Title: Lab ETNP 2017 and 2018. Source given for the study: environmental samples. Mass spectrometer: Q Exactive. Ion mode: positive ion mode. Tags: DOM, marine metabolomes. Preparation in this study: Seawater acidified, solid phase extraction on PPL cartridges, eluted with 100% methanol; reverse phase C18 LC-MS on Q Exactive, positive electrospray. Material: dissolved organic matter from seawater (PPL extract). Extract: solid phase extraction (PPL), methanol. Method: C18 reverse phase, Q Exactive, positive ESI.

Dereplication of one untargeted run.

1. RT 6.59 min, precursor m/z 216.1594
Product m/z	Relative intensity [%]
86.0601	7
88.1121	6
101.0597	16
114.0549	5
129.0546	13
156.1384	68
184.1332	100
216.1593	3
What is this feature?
Ion C11H22NO3+, likely [M+H]+ of C11H21NO3; structure open. Likely class: Fatty Acyls.
Annotated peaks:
m/z 216.1593 precursor
m/z 184.1332 C10H18NO2+ (loss of CH4O)
m/z 156.1384 C9H18NO+ (loss of C2H4O2)
m/z 129.0546 C6H9O3+ (loss of C5H13N)
m/z 114.0549 C5H8NO2+ (loss of C6H14O)
m/z 101.0597 C5H9O2+ (loss of C6H13NO)
m/z 88.1121 C5H14N+ (loss of C6H8O3)
m/z 86.0601 C4H8NO+ (loss of C7H14O2)

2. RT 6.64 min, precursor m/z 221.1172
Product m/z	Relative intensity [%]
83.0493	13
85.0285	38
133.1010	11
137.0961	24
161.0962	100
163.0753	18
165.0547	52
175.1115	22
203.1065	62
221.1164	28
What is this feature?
The ion is C13H17O3+.
Annotated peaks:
m/z 221.1164 precursor
m/z 203.1065 C13H15O2+ (loss of H2O)
m/z 175.1115 C12H15O+ (loss of CH2O2)
m/z 165.0547 C9H9O3+ (loss of C4H8)
m/z 163.0753 C10H11O2+ (loss of C3H6O)
m/z 161.0962 C11H13O+ (loss of C2H4O2)
m/z 137.0961 C9H13O+ (loss of C4H4O2)
m/z 133.1010 C10H13+ (loss of C3H4O3)
m/z 85.0285 C4H5O2+ (loss of C9H12O)
m/z 83.0493 C5H7O+ (loss of C8H10O2)

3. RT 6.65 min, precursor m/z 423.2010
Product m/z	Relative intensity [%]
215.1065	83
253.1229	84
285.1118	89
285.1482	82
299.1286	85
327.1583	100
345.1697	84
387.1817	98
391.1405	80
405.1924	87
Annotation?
Ion C22H31O8+, likely [M+H]+ of C22H30O8; structure open.
Annotated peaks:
m/z 345.1697 C20H25O5+ (loss of C2H6O3)
m/z 327.1583 C20H23O4+ (loss of C2H8O4)
m/z 285.1482 C18H21O3+ (loss of C4H10O5)
m/z 215.1065 C14H15O2+
